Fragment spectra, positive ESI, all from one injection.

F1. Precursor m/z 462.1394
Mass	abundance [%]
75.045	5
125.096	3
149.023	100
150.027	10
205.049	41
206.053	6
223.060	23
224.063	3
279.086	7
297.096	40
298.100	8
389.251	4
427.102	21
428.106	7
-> Ion C22H24NO10+, likely [M+NH4]+ of C22H20O10; structure open. Confidence 0.99. Retention time: 3.6 min.
Fragment ions: m/z 427.102 C22H19O9+ loss of H2O + NH3; m/z 223.060 C11H11O5+; m/z 205.049 C11H9O4+; m/z 149.023 C8H5O3+; m/z 75.045 C3H7O2+

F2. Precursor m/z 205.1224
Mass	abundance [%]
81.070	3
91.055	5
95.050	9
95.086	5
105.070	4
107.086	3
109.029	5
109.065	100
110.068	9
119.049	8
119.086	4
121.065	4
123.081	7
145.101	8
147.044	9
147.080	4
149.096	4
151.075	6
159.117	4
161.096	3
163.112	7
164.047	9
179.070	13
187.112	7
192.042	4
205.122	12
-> Composition C13H17O2+; not identified further. Confidence 1.00. Retention time: 3.6 min.
Fragment ions: m/z 205.122 precursor; m/z 187.112 C13H15O+ loss of H2O; m/z 163.112 C11H15O+ loss of C2H2O; m/z 159.117 C12H15+ loss of CH2O2; m/z 151.075 C9H11O2+ loss of C4H6; m/z 149.096 C10H13O+ loss of C3H4O; m/z 147.080 C10H11O+ loss of C3H6O; m/z 147.044 C9H7O2+ loss of C4H10; m/z 145.101 C11H13+ loss of C2H4O2; m/z 123.081 C8H11O+ loss of C5H6O; m/z 119.086 C9H11+ loss of C4H6O2; m/z 119.049 C8H7O+ loss of C5H10O; m/z 109.065 C7H9O+ loss of C6H8O; m/z 109.029 C6H5O2+ loss of C7H12; m/z 95.086 C7H11+; m/z 95.050 C6H7O+; m/z 91.055 C7H7+

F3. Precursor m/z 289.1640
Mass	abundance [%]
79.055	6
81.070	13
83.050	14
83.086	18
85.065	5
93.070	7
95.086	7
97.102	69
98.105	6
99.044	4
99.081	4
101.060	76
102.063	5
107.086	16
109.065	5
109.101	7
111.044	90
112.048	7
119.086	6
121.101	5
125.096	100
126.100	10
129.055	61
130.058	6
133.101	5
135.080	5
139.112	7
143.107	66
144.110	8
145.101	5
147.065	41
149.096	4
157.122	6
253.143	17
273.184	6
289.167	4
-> Composition C14H25O6+; not identified further. Confidence 0.99. Retention time: 3.7 min.
Fragment ions: m/z 289.167 precursor; m/z 157.122 C9H17O2+; m/z 149.096 C10H13O+; m/z 147.065 C6H11O4+; m/z 145.101 C11H13+; m/z 143.107 C8H15O2+; m/z 139.112 C9H15O+; m/z 135.080 C9H11O+; m/z 133.101 C10H13+; m/z 129.055 C6H9O3+; m/z 125.096 C8H13O+; m/z 121.101 C9H13+; m/z 119.086 C9H11+; m/z 111.044 C6H7O2+; m/z 109.101 C8H13+; m/z 109.065 C7H9O+; m/z 107.086 C8H11+; m/z 101.060 C5H9O2+; m/z 97.102 C7H13+; m/z 95.086 C7H11+; m/z 93.070 C7H9+; m/z 85.065 C5H9O+; m/z 83.086 C6H11+; m/z 83.050 C5H7O+; m/z 81.070 C6H9+; m/z 79.055 C6H7+

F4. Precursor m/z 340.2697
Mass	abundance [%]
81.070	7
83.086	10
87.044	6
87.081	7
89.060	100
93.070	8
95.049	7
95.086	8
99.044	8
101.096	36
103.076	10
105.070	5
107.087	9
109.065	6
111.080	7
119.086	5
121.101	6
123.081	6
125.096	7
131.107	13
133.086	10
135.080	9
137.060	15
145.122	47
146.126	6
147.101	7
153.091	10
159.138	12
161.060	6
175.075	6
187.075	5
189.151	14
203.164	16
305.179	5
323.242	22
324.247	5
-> Ion C16H38NO6+, likely [M+NH4]+ of C16H34O6; structure open. Class: Organooxygen compounds. Confidence 0.97. Retention time: 3.7 min.
Fragment ions: m/z 323.242 C16H35O6+ loss of NH3; m/z 159.138 C9H19O2+; m/z 153.091 C9H13O2+; m/z 147.101 C7H15O3+; m/z 145.122 C8H17O2+; m/z 137.060 C8H9O2+; m/z 135.080 C9H11O+; m/z 133.086 C6H13O3+; m/z 131.107 C7H15O2+; m/z 125.096 C8H13O+; m/z 123.081 C8H11O+; m/z 121.101 C9H13+; m/z 119.086 C9H11+; m/z 111.080 C7H11O+; m/z 109.065 C7H9O+; m/z 105.070 C8H9+; m/z 103.076 C5H11O2+; m/z 101.096 C6H13O+; m/z 99.044 C5H7O2+; m/z 95.086 C7H11+; m/z 95.049 C6H7O+; m/z 93.070 C7H9+; m/z 89.060 C4H9O2+; m/z 87.081 C5H11O+; m/z 87.044 C4H7O2+; m/z 83.086 C6H11+; m/z 81.070 C6H9+

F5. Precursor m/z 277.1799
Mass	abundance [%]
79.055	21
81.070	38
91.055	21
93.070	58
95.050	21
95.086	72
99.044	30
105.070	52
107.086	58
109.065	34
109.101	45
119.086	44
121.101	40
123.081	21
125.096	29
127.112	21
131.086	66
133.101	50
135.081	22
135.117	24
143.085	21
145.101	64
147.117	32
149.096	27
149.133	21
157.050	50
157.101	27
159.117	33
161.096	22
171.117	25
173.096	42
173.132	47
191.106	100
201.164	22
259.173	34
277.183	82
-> No annotation. Retention time: 3.5 min.

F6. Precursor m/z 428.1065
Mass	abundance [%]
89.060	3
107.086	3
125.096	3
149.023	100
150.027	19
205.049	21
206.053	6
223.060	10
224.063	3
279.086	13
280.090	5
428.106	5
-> Unassigned. Retention time: 3.6 min.

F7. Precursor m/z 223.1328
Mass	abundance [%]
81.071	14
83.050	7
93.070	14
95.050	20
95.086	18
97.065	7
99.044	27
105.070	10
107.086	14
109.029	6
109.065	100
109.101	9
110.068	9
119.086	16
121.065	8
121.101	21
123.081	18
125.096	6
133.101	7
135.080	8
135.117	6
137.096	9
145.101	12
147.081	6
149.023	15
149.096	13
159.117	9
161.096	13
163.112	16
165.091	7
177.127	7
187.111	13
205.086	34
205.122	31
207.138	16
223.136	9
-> Composition C13H19O3+; not identified further. Confidence 1.00. Retention time: 3.6 min.
Fragment ions: m/z 223.136 precursor; m/z 205.122 C13H17O2+ loss of H2O; m/z 187.111 C13H15O+ loss of 2 H2O; m/z 177.127 C12H17O+ loss of CH2O2; m/z 165.091 C10H13O2+ loss of C3H6O; m/z 163.112 C11H15O+ loss of C2H4O2; m/z 161.096 C11H13O+ loss of C2H6O2; m/z 159.117 C12H15+ loss of CH2O2 + H2O; m/z 149.096 C10H13O+ loss of C3H6O2; m/z 147.081 C10H11O+ loss of C3H8O2; m/z 145.101 C11H13+ loss of C2H6O3; m/z 137.096 C9H13O+ loss of C4H6O2; m/z 135.117 C10H15+ loss of C3H4O3; m/z 135.080 C9H11O+ loss of C4H8O2; m/z 133.101 C10H13+ loss of C3H6O3; m/z 125.096 C8H13O+ loss of C5H6O2; m/z 123.081 C8H11O+; m/z 121.101 C9H13+; m/z 121.065 C8H9O+; m/z 119.086 C9H11+; m/z 109.101 C8H13+; m/z 109.065 C7H9O+; m/z 109.029 C6H5O2+; m/z 107.086 C8H11+; m/z 105.070 C8H9+; m/z 99.044 C5H7O2+; m/z 97.065 C6H9O+; m/z 95.086 C7H11+; m/z 95.050 C6H7O+; m/z 93.070 C7H9+; m/z 83.050 C5H7O+; m/z 81.071 C6H9+

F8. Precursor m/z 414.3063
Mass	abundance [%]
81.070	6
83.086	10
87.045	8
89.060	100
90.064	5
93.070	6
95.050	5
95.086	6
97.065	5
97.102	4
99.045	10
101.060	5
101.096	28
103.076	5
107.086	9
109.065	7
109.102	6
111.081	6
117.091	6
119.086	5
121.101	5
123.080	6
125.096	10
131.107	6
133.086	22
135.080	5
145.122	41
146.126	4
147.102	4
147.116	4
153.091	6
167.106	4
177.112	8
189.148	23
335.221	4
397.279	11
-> Ion C19H44NO8+, likely [M+NH4]+ of C19H40O8; structure open. Class: Organooxygen compounds. Confidence 0.96. Retention time: 3.5 min.
Fragment ions: m/z 189.148 C10H21O3+; m/z 177.112 C8H17O4+; m/z 153.091 C9H13O2+; m/z 147.116 C11H15+; m/z 147.102 C7H15O3+; m/z 145.122 C8H17O2+; m/z 135.080 C9H11O+; m/z 133.086 C6H13O3+; m/z 131.107 C7H15O2+; m/z 125.096 C8H13O+; m/z 123.080 C8H11O+; m/z 121.101 C9H13+; m/z 119.086 C9H11+; m/z 117.091 C6H13O2+; m/z 111.081 C7H11O+; m/z 109.102 C8H13+; m/z 109.065 C7H9O+; m/z 107.086 C8H11+; m/z 103.076 C5H11O2+; m/z 101.096 C6H13O+; m/z 101.060 C5H9O2+; m/z 99.045 C5H7O2+; m/z 97.102 C7H13+; m/z 97.065 C6H9O+; m/z 95.086 C7H11+; m/z 95.050 C6H7O+; m/z 93.070 C7H9+; m/z 89.060 C4H9O2+; m/z 87.045 C4H7O2+; m/z 83.086 C6H11+; m/z 81.070 C6H9+
Structure candidates for C19H40O8 [M+NH4]+, most likely first: CCCCOCCOCCOCCOCCOCCOCCOCCOC 10%; not listed 90%

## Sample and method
Source given for the study: environmental samples
Acquired on: Q-Exactive
Preparation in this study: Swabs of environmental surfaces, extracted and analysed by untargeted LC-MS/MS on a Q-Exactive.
Setting: human habitat
Material: environmental swab
Dataset: MS Human Habitat Group 2
